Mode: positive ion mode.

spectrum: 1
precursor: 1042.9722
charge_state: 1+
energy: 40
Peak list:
  85.1017 19 [C6H13+]
  88.1126 2
  102.1281 100
ID: Ion formula C67H128NO6+; adduct and structure open. Estimated probability 0.90. Eluted at 16.9 min.

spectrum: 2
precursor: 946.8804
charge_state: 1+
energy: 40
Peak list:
  67.0550 24 [C5H7+]
  69.0706 22 [C5H9+]
  71.0862 6 [C5H11+]
  79.0549 8 [C6H7+]
  81.0705 26 [C6H9+]
  83.0861 15 [C6H11+]
  85.1017 5 [C6H13+]
  88.1127 4 [C5H14N+]
  93.0703 9 [C7H9+]
  95.0860 28 [C7H11+]
  97.1016 11 [C7H13+]
  107.0859 5 [C8H11+]
  109.1015 11 [C8H13+]
  111.1170 4 [C8H15+]
  121.1013 7 [C9H13+]
  135.1167 7 [C10H15+]
  591.5325 4
  603.5341 43 [C39H71O4+]
  619.5659 18 [C40H75O4+]
  631.5655 15 [C41H75O4+]
  647.5967 100 [C42H79O4+]
  659.5975 5 [C43H79O4+]
ID: [M+NH4]+ of TG 57:2, C60H112O6 (rule-based lipid annotation). Eluted at 16.9 min.

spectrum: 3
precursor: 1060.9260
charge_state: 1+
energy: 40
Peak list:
  79.0549 24 [C6H7+]
  81.0705 33 [C6H9+]
  83.0861 13 [C6H11+]
  91.0548 28 [C7H7+]
  93.0704 16 [C7H9+]
  95.0859 24 [C7H11+]
  97.1017 10 [C7H13+]
  105.0701 12 [C8H9+]
  107.0861 8 [C8H11+]
  109.1014 11 [C8H13+]
  117.0699 9 [C9H9+]
  121.1015 9 [C9H13+]
  131.0854 12 [C10H11+]
  133.1012 7 [C10H13+]
  293.2262 8 [C22H29+]
  311.2363 10 [C22H31O+]
  649.5170 13
  677.5485 9 [C45H73O4+]
  705.5834 7 [C47H77O4+]
  715.6594 100 [C47H87O4+]
  733.6077 8
  761.6414 11
ID: C69H122NO6+; most likely C69H118O6 as [M+NH4]+. No structure assigned. Estimated probability 0.97. Eluted at 16.9 min.

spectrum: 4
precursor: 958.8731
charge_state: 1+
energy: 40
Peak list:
  67.0550 69 [C5H7+]
  69.0706 32 [C5H9+]
  71.0862 17 [C5H11+]
  79.0548 33 [C6H7+]
  81.0705 77 [C6H9+]
  83.0861 23 [C6H11+]
  91.0546 12 [C7H7+]
  93.0703 29 [C7H9+]
  95.0860 66 [C7H11+]
  97.1014 14 [C7H13+]
  107.0859 13 [C8H11+]
  109.1013 28 [C8H13+]
  121.1016 14 [C9H13+]
  573.4868 17 [C37H65O4+]
  601.5181 98 [C39H69O4+]
  629.5510 29 [C41H73O4+]
  631.5616 20
  635.5976 32 [C41H79O4+]
  657.5819 23 [C43H77O4+]
  659.5964 100 [C43H79O4+]
  661.6119 83 [C43H81O4+]
  685.6094 13
ID: Lipid: TG 58:3 (C61H112O6, [M+NH4]+). Only the total of carbons and double bonds is known. Eluted at 17.0 min.

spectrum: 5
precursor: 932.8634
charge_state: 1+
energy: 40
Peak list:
  67.0549 56 [C5H7+]
  69.0707 29 [C5H9+]
  71.0862 19 [C5H11+]
  79.0549 15 [C6H7+]
  81.0705 56 [C6H9+]
  83.0861 16 [C6H11+]
  85.1016 12 [C6H13+]
  88.1125 8 [C5H14N+]
  93.0703 16 [C7H9+]
  95.0860 57 [C7H11+]
  97.1017 13 [C7H13+]
  107.0857 16 [C8H11+]
  109.1016 25 [C8H13+]
  121.1014 13 [C9H13+]
  575.5033 45 [C37H67O4+]
  603.5348 60 [C39H71O4+]
  605.5509 23 [C39H73O4+]
  631.5648 43 [C41H75O4+]
  633.5811 100 [C41H77O4+]
  635.5964 47 [C41H79O4+]
  659.5983 48 [C43H79O4+]
  661.6096 15
ID: Lipid: TG 56:2 (C59H110O6, [M+NH4]+). Eluted at 17.0 min.

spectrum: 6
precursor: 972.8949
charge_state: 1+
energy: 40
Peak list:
  69.0706 27 [C5H9+]
  71.0862 5 [C5H11+]
  79.0548 13 [C6H7+]
  81.0705 36 [C6H9+]
  83.0861 19 [C6H11+]
  93.0704 13 [C7H9+]
  95.0860 34 [C7H11+]
  97.1015 13 [C7H13+]
  107.0858 7 [C8H11+]
  109.1014 13 [C8H13+]
  121.1012 11 [C9H13+]
  123.1169 4 [C9H15+]
  135.1167 7 [C10H15+]
  601.5186 7 [C39H69O4+]
  603.5341 37 [C39H71O4+]
  617.5486 7 [C40H73O4+]
  629.5493 12 [C41H73O4+]
  631.5655 21 [C41H75O4+]
  645.5812 37 [C42H77O4+]
  659.5969 10 [C43H79O4+]
  673.6123 100 [C44H81O4+]
  675.6281 17 [C44H83O4+]
ID: triacylglycerol; TG 59:3; C62H114O6; [M+NH4]+. Only the total of carbons and double bonds is known. Eluted at 17.0 min.

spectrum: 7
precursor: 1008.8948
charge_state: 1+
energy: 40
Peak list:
  71.0862 10 [C5H11+]
  79.0548 14 [C6H7+]
  81.0705 21 [C6H9+]
  83.0861 6 [C6H11+]
  85.1017 7 [C6H13+]
  91.0547 24 [C7H7+]
  93.0703 9 [C7H9+]
  95.0860 20 [C7H11+]
  105.0702 9 [C8H9+]
  109.1014 9 [C8H13+]
  117.0700 9 [C9H9+]
  119.0856 8 [C9H11+]
  129.0699 8 [C10H9+]
  131.0855 10 [C10H11+]
  145.1009 6 [C11H13+]
  293.2257 7 [C22H29+]
  311.2362 10 [C22H31O+]
  623.5029 14 [C41H67O4+]
  651.5345 12 [C43H71O4+]
  663.6279 100 [C43H83O4+]
  707.5967 11 [C47H79O4+]
  735.6277 11 [C49H83O4+]
ID: triacylglycerol; TG 62:6; C65H114O6; [M+NH4]+. Eluted at 17.0 min.

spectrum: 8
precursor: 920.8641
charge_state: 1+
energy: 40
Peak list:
  67.0550 38 [C5H7+]
  69.0706 25 [C5H9+]
  71.0862 22 [C5H11+]
  79.0548 8 [C6H7+]
  81.0705 41 [C6H9+]
  83.0861 21 [C6H11+]
  85.1017 12 [C6H13+]
  93.0702 10 [C7H9+]
  95.0860 47 [C7H11+]
  97.1016 14 [C7H13+]
  107.0857 5 [C8H11+]
  109.1014 21 [C8H13+]
  121.1009 9 [C9H13+]
  123.1165 9 [C9H15+]
  577.5182 89 [C37H69O4+]
  591.5327 10
  593.5486 9 [C38H73O4+]
  605.5499 20 [C39H73O4+]
  619.5655 23 [C40H75O4+]
  621.5811 100 [C40H77O4+]
  633.5773 9
  647.5966 91 [C42H79O4+]
ID: triacylglycerol; TG 55:1; C58H110O6; [M+NH4]+. Eluted at 17.0 min.

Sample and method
Organism: Mus musculus
MS platform: Thermo Q Exactive Plus Orbitrap
Study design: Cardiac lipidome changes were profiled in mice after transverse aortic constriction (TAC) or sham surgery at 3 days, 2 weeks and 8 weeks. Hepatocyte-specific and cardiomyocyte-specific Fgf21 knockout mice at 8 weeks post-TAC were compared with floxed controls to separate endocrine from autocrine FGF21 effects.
Sample metadata: treatment: transverse aortic constriction; genotype: Fgf21 floxed control (wild type); method: positive ion mode, reversed phase C18; time: 3 days post-surgery; material: heart
Dataset: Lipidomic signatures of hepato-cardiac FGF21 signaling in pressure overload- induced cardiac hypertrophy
